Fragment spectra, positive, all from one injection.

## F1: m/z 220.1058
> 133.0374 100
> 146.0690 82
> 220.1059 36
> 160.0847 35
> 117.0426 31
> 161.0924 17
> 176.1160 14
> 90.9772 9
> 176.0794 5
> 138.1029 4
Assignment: Ion C9H15N3NaO2+, likely [M+Na]+ of C9H15N3O2; structure open. Class: Carboxylic acids and derivatives. Estimated probability 0.99. It comes off at 0.6 min.
Peak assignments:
- 117.0426 C5H6N2Na+
- 133.0374 C5H6N2NaO+ loss of C4H9NO
- 146.0690 C6H9N3Na+ loss of C3H6O2
- 160.0847 C7H11N3Na+ loss of C2H4O2
- 176.0794 C7H11N3NaO+ loss of C2H4O
- 176.1160 C8H15N3Na+ loss of CO2
- 220.1059 precursor
Candidates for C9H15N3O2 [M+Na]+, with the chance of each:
- Hercynine, C[N+](C)(C)C(Cc1cnc[nH]1)C(=O)[O-]: 35%
- 2-[ethyl(methyl)amino]-3-(1H-imidazol-5-yl)propanoic acid, CCN(C)C(Cc1cnc[nH]1)C(=O)O: 10%
- none of these: 55%

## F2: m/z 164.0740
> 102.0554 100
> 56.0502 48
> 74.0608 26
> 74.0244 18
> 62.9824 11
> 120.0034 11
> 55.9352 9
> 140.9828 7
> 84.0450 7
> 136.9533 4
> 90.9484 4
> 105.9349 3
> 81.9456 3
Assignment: C6H14NO2S, seen as [M]+. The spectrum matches S-methylmethionine, C[S+](C)CCC(N)C(=O)O (MSI level 2). It comes off at 0.6 min.
Peak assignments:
- 56.0502 C3H6N+
- 74.0244 C2H4NO2+ loss of C4H10S
- 74.0608 C3H8NO+ loss of C3H6OS
- 84.0450 C4H6NO+ loss of C2H8OS
- 102.0554 C4H8NO2+ (piece *CCC(N)C(=O)O)

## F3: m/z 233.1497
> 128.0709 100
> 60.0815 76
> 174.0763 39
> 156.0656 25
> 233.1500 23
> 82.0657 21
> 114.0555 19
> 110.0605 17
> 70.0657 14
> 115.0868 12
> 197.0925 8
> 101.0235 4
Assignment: Ion formula C10H21N2O4+; adduct and structure open. Class: Carboxylic acids and derivatives. Estimated probability 1.00. It comes off at 0.6 min.
Peak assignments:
- 60.0815 C3H10N+
- 70.0657 C4H8N+
- 82.0657 C5H8N+
- 110.0605 C6H8NO+
- 114.0555 C5H8NO2+
- 115.0868 C5H11N2O+
- 128.0709 C6H10NO2+
- 156.0656 C7H10NO3+ loss of C3H11NO
- 174.0763 C7H12NO4+ loss of C3H9N
- 233.1500 precursor

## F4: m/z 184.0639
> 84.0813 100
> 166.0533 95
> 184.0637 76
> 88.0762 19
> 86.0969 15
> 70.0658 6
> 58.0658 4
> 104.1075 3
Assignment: Ion formula C5H14NO4S+; adduct and structure open. Class: Organic sulfonic acids and derivatives. Estimated probability 1.00. It comes off at 0.6 min.
Peak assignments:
- 58.0658 C3H8N+
- 70.0658 C4H8N+
- 84.0813 C5H10N+ loss of H4O4S
- 86.0969 C5H12N+ loss of H2O4S
- 88.0762 C4H10NO+ loss of CH4O3S
- 166.0533 C5H12NO3S+ loss of H2O
- 184.0637 precursor

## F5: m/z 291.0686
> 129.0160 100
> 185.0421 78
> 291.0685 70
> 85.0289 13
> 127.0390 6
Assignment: Ion C9H16NaO9+, likely [M+Na]+ of C9H16O9; structure open. Estimated probability 1.00. It comes off at 0.6 min.
Peak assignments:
- 85.0289 C4H5O2+
- 127.0390 C6H7O3+
- 129.0160 C3H6NaO4+
- 185.0421 C6H10NaO5+
- 291.0685 precursor
Candidates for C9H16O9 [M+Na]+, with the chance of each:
- 2-(beta-mannosyl)-glyceric acid, O=C(O)C(CO)OC1OC(CO)C(O)C(O)C1O: 16%
- beta-mannosylglycerate, O=C(OC1OC(CO)C(O)C(O)C1O)C(O)CO: 4%
- none of these: 80%

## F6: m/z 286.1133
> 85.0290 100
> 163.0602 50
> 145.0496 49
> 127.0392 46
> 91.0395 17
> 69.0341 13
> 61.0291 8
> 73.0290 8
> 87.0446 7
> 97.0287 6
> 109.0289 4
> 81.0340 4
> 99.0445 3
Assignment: Ion C9H20NO9+, likely [M+NH4]+ of C9H16O9; structure open. Estimated probability 0.98. It comes off at 0.6 min.
Peak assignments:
- 61.0291 C2H5O2+
- 69.0341 C4H5O+
- 73.0290 C3H5O2+
- 85.0290 C4H5O2+
- 87.0446 C4H7O2+
- 91.0395 C3H7O3+
- 97.0287 C5H5O2+
- 109.0289 C6H5O2+
- 127.0392 C6H7O3+
- 145.0496 C6H9O4+
- 163.0602 C6H11O5+

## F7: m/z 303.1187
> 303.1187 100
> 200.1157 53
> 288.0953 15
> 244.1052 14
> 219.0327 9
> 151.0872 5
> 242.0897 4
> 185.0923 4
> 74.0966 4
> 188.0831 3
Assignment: Ion C12H19N2O7+, likely [M+H]+ of C12H18N2O7; structure open. Class: Carboxylic acids and derivatives. Estimated probability 0.98. It comes off at 0.7 min.
Peak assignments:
- 74.0966 C4H12N+
- 151.0872 C8H11N2O+
- 185.0923 C8H13N2O3+
- 244.1052 C10H16N2O5+•
- 288.0953 C11H16N2O7+•
- 303.1187 precursor
Candidates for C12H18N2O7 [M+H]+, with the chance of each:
- Mycosporine-2-glycine, COC1=C(NCC(=O)O)CC(O)(CO)CC1=NCC(=O)O: 35%
- CNC1=C(OC)C(=NC(C(=O)O)C(=O)O)CC(O)(CO)C1 (in silico): 5%
- CCN=C1CC(O)(C(=O)O)C(O)C(NCC(=O)O)=C1OC (in silico): 3%
- none of these: 57%

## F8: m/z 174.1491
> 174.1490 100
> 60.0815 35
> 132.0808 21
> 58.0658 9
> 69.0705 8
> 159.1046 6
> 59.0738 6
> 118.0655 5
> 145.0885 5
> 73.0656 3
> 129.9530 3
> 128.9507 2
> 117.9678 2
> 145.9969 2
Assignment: Ion formula C9H20NO2+; adduct and structure open. Class: Carboxylic acids and derivatives. Estimated probability 0.99. It comes off at 0.9 min.
Peak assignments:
- 58.0658 C3H8N+
- 60.0815 C3H10N+
- 69.0705 C5H9+
- 73.0656 C4H9O+
- 174.1490 precursor
Candidates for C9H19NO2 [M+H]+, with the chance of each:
- 3-methyl-2-(trimethylammonio)pentanoate, CCC(C)C(C(=O)[O-])[N+](C)(C)C: 10%
- [(1S)-1-carboxy-3-methylbutyl]-trimethylazanium, CC(C)CC(C(=O)[O-])[N+](C)(C)C: 3%
- none of these: 87%

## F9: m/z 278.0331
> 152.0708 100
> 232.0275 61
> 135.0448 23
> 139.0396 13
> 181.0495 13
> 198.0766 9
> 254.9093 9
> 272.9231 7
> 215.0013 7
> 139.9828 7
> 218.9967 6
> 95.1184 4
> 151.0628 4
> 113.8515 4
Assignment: Ion C9H12NO7S+, likely [M+H]+ of C9H11NO7S; structure open. Class: Carboxylic acids and derivatives. Estimated probability 0.99. It comes off at 0.9 min.
Peak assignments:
- 135.0448 C8H7O2+
- 139.0396 C7H7O3+
- 139.9828 CH2NO7+
- 152.0708 C8H10NO2+
- 181.0495 C9H9O4+ loss of H3NO3S
- 198.0766 C9H12NO4+ loss of SO3
- 215.0013 C8H7O5S+ loss of CH5NO2
- 218.9967 C7H7O6S+ loss of C2H5NO
- 232.0275 C8H10NO5S+ loss of CH2O2
Candidates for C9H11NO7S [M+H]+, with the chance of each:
- DOPA sulfate, NC(Cc1ccc(O)c(OS(=O)(=O)O)c1)C(=O)O: 18%
- none of these: 82%

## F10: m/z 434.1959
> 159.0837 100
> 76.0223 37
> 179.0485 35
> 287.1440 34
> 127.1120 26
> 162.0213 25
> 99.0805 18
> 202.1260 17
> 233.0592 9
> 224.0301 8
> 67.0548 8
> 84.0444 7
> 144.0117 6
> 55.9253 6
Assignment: Ion C18H32N3O7S+, likely [M+H]+ of C18H31N3O7S; structure open. Class: Carboxylic acids and derivatives. Estimated probability 0.97. It comes off at 4.4 min.
Peak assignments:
- 67.0548 C5H7+
- 76.0223 C2H6NS+
- 84.0444 C4H6NO+
- 99.0805 C6H11O+
- 127.1120 C8H15O+
- 144.0117 C5H6NO2S+
- 159.0837 C8H15OS+
- 179.0485 C5H11N2O3S+
- 202.1260 C10H20NOS+
- 224.0301 C8H6N3O5+
- 233.0592 C8H13N2O4S+
- 287.1440 C13H23N2O3S+
Candidates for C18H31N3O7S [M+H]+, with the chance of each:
- CCCCCC(=O)CCSCC(NC(=O)CCC(N)C(=O)O)C(=O)NCC(=O)O (in silico): 21%
- none of these: 79%

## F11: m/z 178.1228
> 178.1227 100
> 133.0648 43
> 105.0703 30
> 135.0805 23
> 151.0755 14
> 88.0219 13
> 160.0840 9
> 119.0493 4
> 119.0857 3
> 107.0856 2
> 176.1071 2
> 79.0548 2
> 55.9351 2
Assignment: Ion formula C11H16NO+; adduct and structure open. Estimated probability 0.99. It comes off at 5.7 min.
Peak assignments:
- 79.0548 C6H7+ loss of C5H9NO
- 105.0703 C8H9+ loss of C3H7NO
- 107.0856 C8H11+ loss of C3H5NO
- 119.0493 C8H7O+ loss of C3H9N
- 119.0857 C9H11+ loss of C2H5NO
- 133.0648 C9H9O+ loss of C2H7N
- 135.0805 C9H11O+ loss of C2H5N
- 178.1227 precursor

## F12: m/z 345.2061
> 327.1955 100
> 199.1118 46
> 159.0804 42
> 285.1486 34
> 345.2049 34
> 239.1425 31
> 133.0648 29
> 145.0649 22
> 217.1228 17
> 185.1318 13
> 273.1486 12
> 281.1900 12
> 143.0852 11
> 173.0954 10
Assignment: Ion C21H29O4+, likely [M+H]+ of C21H28O4; structure open. Estimated probability 0.75. It comes off at 8.0 min.
Peak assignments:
- 133.0648 C9H9O+
- 143.0852 C11H11+
- 145.0649 C10H9O+
- 159.0804 C11H11O+
- 199.1118 C14H15O+
- 217.1228 C14H17O2+
- 273.1486 C17H21O3+ loss of C4H8O
- 281.1900 C20H25O+ loss of CH2O2 + H2O
- 285.1486 C18H21O3+ loss of C3H8O
- 327.1955 C21H27O3+ loss of H2O
- 345.2049 precursor
Candidates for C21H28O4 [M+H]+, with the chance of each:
- Methyl 15-hydroxy-7-oxodehydroabietate, COC(=O)C1(C)CCCC2(C)c3ccc(C(C)(C)O)cc3C(=O)CC12: 8%
- CC(C)c1cc2c(cc1C(=O)O)C1(C)CCCC(C)(C(=O)O)C1CC2: 7%
- CC12CCC3c4ccc(O)cc4CCC3C1C(CCC(=O)O)CC2O: 4%
- CCC(C)(O)c1ccc2c(c1)C(=O)CC1C(C)(C(=O)O)CCCC21C (in silico): 3%
- none of these: 78%

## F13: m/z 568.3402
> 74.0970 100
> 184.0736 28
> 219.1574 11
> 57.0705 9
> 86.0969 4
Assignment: Ion formula C30H51NO7P+; adduct and structure open. Class: Glycerophospholipids. Estimated probability 0.98. It comes off at 9.6 min.
Peak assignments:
- 57.0705 C4H9+
- 74.0970 C4H12N+
- 184.0736 C5H15NO4P+

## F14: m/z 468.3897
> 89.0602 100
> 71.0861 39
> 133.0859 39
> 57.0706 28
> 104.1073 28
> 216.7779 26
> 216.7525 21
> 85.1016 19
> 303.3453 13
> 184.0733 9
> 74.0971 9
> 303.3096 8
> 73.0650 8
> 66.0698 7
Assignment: Ion formula C24H54NO7+; adduct and structure open. Class: Organooxygen compounds. Estimated probability 0.97. It comes off at 9.6 min.
Peak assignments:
- 57.0706 C4H9+
- 71.0861 C5H11+
- 73.0650 C4H9O+
- 85.1016 C6H13+

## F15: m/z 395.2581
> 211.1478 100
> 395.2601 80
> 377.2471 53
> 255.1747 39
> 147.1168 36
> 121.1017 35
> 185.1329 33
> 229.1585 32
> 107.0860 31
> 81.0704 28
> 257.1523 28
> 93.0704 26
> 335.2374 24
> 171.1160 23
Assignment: Ion formula C26H35O3+; adduct and structure open. Estimated probability 0.99. It comes off at 10.0 min.
Peak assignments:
- 81.0704 C6H9+
- 93.0704 C7H9+
- 107.0860 C8H11+
- 121.1017 C9H13+
- 147.1168 C11H15+
- 185.1329 C14H17+
- 211.1478 C16H19+
- 229.1585 C16H21O+
- 255.1747 C18H23O+
- 335.2374 C24H31O+ loss of C2H4O2
- 395.2601 precursor

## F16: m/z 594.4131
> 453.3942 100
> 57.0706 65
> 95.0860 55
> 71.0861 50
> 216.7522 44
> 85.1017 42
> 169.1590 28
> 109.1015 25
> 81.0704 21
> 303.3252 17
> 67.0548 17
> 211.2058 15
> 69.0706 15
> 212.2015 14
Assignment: Fragments are those of a phosphatidylethanolamine. Mass fits PE 25:0, C30H60NO8P, as [M+H]+. Sum composition; the individual chains are not resolved. It comes off at 10.3 min.
Peak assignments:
- 57.0706 C4H9+
- 67.0548 C5H7+
- 69.0706 C5H9+
- 71.0861 C5H11+
- 81.0704 C6H9+
- 85.1017 C6H13+
- 95.0860 C7H11+
- 109.1015 C8H13+
- 169.1590 C11H21O+
- 211.2058 C14H27O+
- 212.2015 C13H26NO+
- 453.3942 C28H53O4+

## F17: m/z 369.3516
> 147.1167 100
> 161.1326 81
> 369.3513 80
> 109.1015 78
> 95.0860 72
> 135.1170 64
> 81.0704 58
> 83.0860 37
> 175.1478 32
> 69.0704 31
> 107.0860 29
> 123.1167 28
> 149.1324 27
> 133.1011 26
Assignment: Ion formula C27H45+; adduct and structure open. Estimated probability 1.00. It comes off at 10.3 min.
Peak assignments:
- 69.0704 C5H9+
- 81.0704 C6H9+
- 83.0860 C6H11+
- 95.0860 C7H11+
- 107.0860 C8H11+
- 109.1015 C8H13+
- 123.1167 C9H15+
- 133.1011 C10H13+
- 135.1170 C10H15+
- 147.1167 C11H15+
- 149.1324 C11H17+
- 161.1326 C12H17+
- 175.1478 C13H19+
- 369.3513 precursor
Candidates, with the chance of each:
- Cholestan-3-One, CC(C)CCCC(C)C1CCC2C3CCC4CC(=O)CCC4(C)C3CCC12C as [M+H-H2O]+: 18%
- 5-beta-cholestan-3-beta,6-beta-diol, CC(C)CCCC(C)C1CCC2C3CC(O)C4CC(O)CCC4(C)C3CCC12C as [M+H-2H2O]+: 7%
- 5beta-cholestane-3alpha,7alpha-diol, CC(C)CCCC(C)C1CCC2C3C(O)CC4CC(O)CCC4(C)C3CCC12C as [M+H-2H2O]+: 6%
- 5alpha-Hydroxycholesterol, CC(C)CCCC(C)C1CCC2C3CCC4(O)CC(O)CCC4(C)C3CCC12C as [M+H-2H2O]+: 6%
- CC(C)CCCC(C)C1CCC2C3CCC4CC(O)CC(O)C4(C)C3CCC12C as [M+H-2H2O]+: 5%
- none of these: 58%

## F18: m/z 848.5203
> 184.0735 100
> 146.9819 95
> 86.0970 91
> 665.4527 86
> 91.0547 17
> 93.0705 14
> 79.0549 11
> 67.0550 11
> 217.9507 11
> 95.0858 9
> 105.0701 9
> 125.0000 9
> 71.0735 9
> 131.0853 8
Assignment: Ion formula C48H76NNaO8P+; adduct and structure open. Class: Glycerophospholipids. Estimated probability 0.96. It comes off at 10.4 min.
Peak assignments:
- 67.0550 C5H7+
- 79.0549 C6H7+
- 86.0970 C5H12N+
- 91.0547 C7H7+
- 93.0705 C7H9+
- 95.0858 C7H11+
- 105.0701 C8H9+
- 131.0853 C10H11+
- 146.9819 C2H5NaO4P+
- 665.4527 C36H67NaO7P+

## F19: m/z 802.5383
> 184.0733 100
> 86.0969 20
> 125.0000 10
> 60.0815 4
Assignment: phosphatidylcholine; PC 38:8; C46H76NO8P; [M+H]+. Only the total of carbons and double bonds is known. It comes off at 10.5 min.
Peak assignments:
- 60.0815 C3H10N+
- 86.0969 C5H12N+
- 125.0000 C2H6O4P+
- 184.0733 C5H15NO4P+

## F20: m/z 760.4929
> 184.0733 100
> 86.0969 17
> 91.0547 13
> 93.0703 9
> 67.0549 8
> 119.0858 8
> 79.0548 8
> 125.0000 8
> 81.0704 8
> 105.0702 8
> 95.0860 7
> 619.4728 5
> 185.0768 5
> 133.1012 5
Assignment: Ion formula C43H71NO8P+; adduct and structure open. Class: Glycerophospholipids. Estimated probability 0.96. It comes off at 10.6 min.
Peak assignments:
- 67.0549 C5H7+
- 79.0548 C6H7+
- 81.0704 C6H9+
- 86.0969 C5H12N+
- 91.0547 C7H7+
- 93.0703 C7H9+
- 95.0860 C7H11+
- 105.0702 C8H9+
- 119.0858 C9H11+
- 125.0000 C2H6O4P+
- 133.1012 C10H13+
- 184.0733 C5H15NO4P+
- 619.4728 C41H63O4+

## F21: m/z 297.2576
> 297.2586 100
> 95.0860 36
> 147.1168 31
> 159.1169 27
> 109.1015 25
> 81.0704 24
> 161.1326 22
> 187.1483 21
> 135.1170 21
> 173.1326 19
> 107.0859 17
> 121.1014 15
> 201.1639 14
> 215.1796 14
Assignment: Ion formula C22H33+; adduct and structure open. Estimated probability 0.92. It comes off at 10.6 min.
Peak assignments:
- 81.0704 C6H9+
- 95.0860 C7H11+
- 107.0859 C8H11+
- 109.1015 C8H13+
- 121.1014 C9H13+
- 135.1170 C10H15+
- 147.1168 C11H15+
- 159.1169 C12H15+
- 161.1326 C12H17+
- 173.1326 C13H17+
- 187.1483 C14H19+
- 201.1639 C15H21+ loss of C7H12
- 215.1796 C16H23+ loss of C6H10
- 297.2586 precursor

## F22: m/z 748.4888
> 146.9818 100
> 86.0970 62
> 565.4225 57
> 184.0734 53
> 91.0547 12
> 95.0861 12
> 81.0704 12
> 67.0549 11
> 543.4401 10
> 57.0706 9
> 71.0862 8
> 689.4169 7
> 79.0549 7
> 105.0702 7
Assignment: Ion C40H72NNaO8P+, likely [M+Na]+ of C40H72NO8P; structure open. Class: Glycerophospholipids. Estimated probability 0.99. It comes off at 10.6 min.
Peak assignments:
- 57.0706 C4H9+
- 67.0549 C5H7+
- 71.0862 C5H11+
- 79.0549 C6H7+
- 81.0704 C6H9+
- 86.0970 C5H12N+
- 91.0547 C7H7+
- 95.0861 C7H11+
- 105.0702 C8H9+
- 146.9818 C2H5NaO4P+
- 543.4401 C33H60NaO4+
- 689.4169 C37H63NaO8P+ loss of C3H9N

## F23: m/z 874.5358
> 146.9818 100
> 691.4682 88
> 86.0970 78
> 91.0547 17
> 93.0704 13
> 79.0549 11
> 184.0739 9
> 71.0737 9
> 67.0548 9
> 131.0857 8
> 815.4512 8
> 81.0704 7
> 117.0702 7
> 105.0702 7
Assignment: [M+Na]+ of PC 42:11, C50H78NO8P. Estimated probability 0.90. It comes off at 10.6 min.
Peak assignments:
- 67.0548 C5H7+
- 79.0549 C6H7+
- 81.0704 C6H9+
- 86.0970 C5H12N+
- 91.0547 C7H7+
- 93.0704 C7H9+
- 105.0702 C8H9+
- 117.0702 C9H9+
- 131.0857 C10H11+
- 146.9818 C2H5NaO4P+
- 691.4682 C38H69NaO7P+

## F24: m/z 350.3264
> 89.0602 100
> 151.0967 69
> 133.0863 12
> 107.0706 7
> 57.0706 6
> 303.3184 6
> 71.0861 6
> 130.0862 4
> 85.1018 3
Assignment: Ion C19H44NO4+, likely [M+NH4]+ of C19H40O4; structure open. Class: Organooxygen compounds. Estimated probability 0.94. It comes off at 10.7 min.
Peak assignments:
- 57.0706 C4H9+
- 71.0861 C5H11+
- 107.0706 C4H11O3+
- 151.0967 C6H15O4+
Candidates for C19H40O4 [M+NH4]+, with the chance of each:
- 2-[2-(2-tridecoxyethoxy)ethoxy]ethanol, CCCCCCCCCCCCCOCCOCCOCCO: 50%
- 2-[2-(2-tridecan-2-yloxyethoxy)ethoxy]ethanol, CCCCCCCCCCCC(C)OCCOCCOCCO: 9%
- none of these: 41%

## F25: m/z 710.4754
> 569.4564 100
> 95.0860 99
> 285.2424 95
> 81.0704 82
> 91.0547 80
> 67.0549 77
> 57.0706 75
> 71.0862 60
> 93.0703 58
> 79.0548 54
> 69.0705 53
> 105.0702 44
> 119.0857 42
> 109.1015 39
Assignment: [M+H]+ of PE 34:5, C39H68NO8P (rule-based lipid annotation). Sum composition; the individual chains are not resolved. It comes off at 10.8 min.
Peak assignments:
- 57.0706 C4H9+
- 67.0549 C5H7+
- 69.0705 C5H9+
- 71.0862 C5H11+
- 79.0548 C6H7+
- 81.0704 C6H9+
- 91.0547 C7H7+
- 93.0703 C7H9+
- 95.0860 C7H11+
- 105.0702 C8H9+
- 109.1015 C8H13+
- 119.0857 C9H11+
- 285.2424 C17H33O3+

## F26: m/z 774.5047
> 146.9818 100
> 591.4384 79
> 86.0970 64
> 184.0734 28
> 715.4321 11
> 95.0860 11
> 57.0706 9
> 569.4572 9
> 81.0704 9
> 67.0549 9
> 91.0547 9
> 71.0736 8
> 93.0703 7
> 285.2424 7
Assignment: Ion C42H74NNaO8P+, likely [M+Na]+ of C42H74NO8P; structure open. Estimated probability 0.96. It comes off at 10.8 min.
Peak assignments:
- 57.0706 C4H9+
- 67.0549 C5H7+
- 81.0704 C6H9+
- 86.0970 C5H12N+
- 91.0547 C7H7+
- 93.0703 C7H9+
- 95.0860 C7H11+
- 146.9818 C2H5NaO4P+
- 285.2424 C17H33O3+
- 715.4321 C39H65NaO8P+ loss of C3H9N

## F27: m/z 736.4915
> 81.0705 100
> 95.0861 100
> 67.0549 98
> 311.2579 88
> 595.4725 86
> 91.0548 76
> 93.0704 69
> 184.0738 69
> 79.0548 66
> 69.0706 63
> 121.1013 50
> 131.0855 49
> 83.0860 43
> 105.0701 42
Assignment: Ion formula C41H71NO8P+; adduct and structure open. Class: Glycerophospholipids. Estimated probability 0.99. It comes off at 10.8 min.
Peak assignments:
- 67.0549 C5H7+
- 69.0706 C5H9+
- 79.0548 C6H7+
- 81.0705 C6H9+
- 83.0860 C6H11+
- 91.0548 C7H7+
- 93.0704 C7H9+
- 95.0861 C7H11+
- 105.0701 C8H9+
- 121.1013 C9H13+
- 131.0855 C10H11+
- 184.0738 C5H15NO4P+

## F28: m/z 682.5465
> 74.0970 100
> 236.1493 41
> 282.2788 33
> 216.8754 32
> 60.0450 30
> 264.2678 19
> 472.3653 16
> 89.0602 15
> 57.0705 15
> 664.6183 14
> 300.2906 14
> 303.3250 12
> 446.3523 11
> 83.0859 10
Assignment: Ion formula C36H76NO10+; adduct and structure open. This ion alone may not settle the call. Estimated probability 0.91. It comes off at 11.4 min.
Peak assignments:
- 57.0705 C4H9+
- 60.0450 C2H6NO+
- 74.0970 C4H12N+
- 83.0859 C6H11+
- 236.1493 C10H22NO5+
- 300.2906 C18H38NO2+

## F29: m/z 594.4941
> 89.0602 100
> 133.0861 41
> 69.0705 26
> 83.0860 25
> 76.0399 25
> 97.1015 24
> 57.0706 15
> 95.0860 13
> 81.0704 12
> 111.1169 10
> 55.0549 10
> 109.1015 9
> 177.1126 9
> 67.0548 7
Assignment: Ion formula C32H68NO8+; adduct and structure open. Class: Organooxygen compounds. Estimated probability 0.91. It comes off at 11.4 min.
Peak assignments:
- 55.0549 C4H7+
- 57.0706 C4H9+
- 67.0548 C5H7+
- 69.0705 C5H9+
- 81.0704 C6H9+
- 83.0860 C6H11+
- 95.0860 C7H11+
- 97.1015 C7H13+
- 109.1015 C8H13+
- 111.1169 C8H15+

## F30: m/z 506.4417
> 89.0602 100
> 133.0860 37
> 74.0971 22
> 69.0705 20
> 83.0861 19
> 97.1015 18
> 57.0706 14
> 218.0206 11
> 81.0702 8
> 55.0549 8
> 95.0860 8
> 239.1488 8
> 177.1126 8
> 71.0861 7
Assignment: Ion formula C28H60NO6+; adduct and structure open. Class: Organooxygen compounds. Estimated probability 1.00. It comes off at 11.4 min.
Peak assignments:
- 55.0549 C4H7+
- 57.0706 C4H9+
- 69.0705 C5H9+
- 71.0861 C5H11+
- 81.0702 C6H9+
- 83.0861 C6H11+
- 95.0860 C7H11+
- 97.1015 C7H13+
- 239.1488 C10H23O6+

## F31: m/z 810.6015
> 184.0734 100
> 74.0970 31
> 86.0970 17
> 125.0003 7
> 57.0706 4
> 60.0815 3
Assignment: Lipid: PC 38:4 (C46H84NO8P, [M+H]+). Sum composition; the individual chains are not resolved. It comes off at 11.5 min.
Peak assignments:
- 74.0970 C4H12N+
- 86.0970 C5H12N+
- 125.0003 C2H6O4P+
- 184.0734 C5H15NO4P+

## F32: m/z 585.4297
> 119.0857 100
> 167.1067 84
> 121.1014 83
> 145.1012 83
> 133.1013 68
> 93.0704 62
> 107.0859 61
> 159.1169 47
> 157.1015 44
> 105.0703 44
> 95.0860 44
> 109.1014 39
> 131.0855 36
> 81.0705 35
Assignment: Level 3: C40H56O3 | [M+H]+ | Antheraxanthin or isomer | CC(C=CC=C(C)C=CC1=C(C)CC(O)CC1(C)C)=CC=CC=C(C)C=CC=C(C)C=CC12OC1(C)CC(O)CC2(C)C. Class: Lipids and lipid-like molecules / Prenol lipids. It comes off at 11.6 min.
Peak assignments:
- 93.0704 C7H9+
- 95.0860 C7H11+
- 105.0703 C8H9+
- 107.0859 C8H11+
- 109.1014 C8H13+
- 119.0857 C9H11+
- 121.1014 C9H13+
- 131.0855 C10H11+
- 133.1013 C10H13+
- 145.1012 C11H13+
- 157.1015 C12H13+
- 159.1169 C12H15+

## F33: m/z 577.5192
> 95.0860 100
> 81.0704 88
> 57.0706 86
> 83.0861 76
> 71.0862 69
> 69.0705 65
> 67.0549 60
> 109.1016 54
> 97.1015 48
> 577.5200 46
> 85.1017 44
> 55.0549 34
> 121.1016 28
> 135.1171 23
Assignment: Ion formula C37H69O4+; adduct and structure open. Class: Glycerolipids. Estimated probability 1.00. It comes off at 11.6 min.
Peak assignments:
- 55.0549 C4H7+
- 57.0706 C4H9+
- 67.0549 C5H7+
- 69.0705 C5H9+
- 71.0862 C5H11+
- 81.0704 C6H9+
- 83.0861 C6H11+
- 85.1017 C6H13+
- 95.0860 C7H11+
- 97.1015 C7H13+
- 109.1016 C8H13+
- 121.1016 C9H13+
- 135.1171 C10H15+
- 577.5200 precursor

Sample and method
Source given for the study: environmental samples
Mass spectrometer: Q Exactive HF
Preparation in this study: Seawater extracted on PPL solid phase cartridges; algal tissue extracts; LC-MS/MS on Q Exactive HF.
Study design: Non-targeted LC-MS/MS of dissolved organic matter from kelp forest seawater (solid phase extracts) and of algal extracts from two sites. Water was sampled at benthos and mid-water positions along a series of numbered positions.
Material: algal tissue extract
Setting: kelp forest site 2
Data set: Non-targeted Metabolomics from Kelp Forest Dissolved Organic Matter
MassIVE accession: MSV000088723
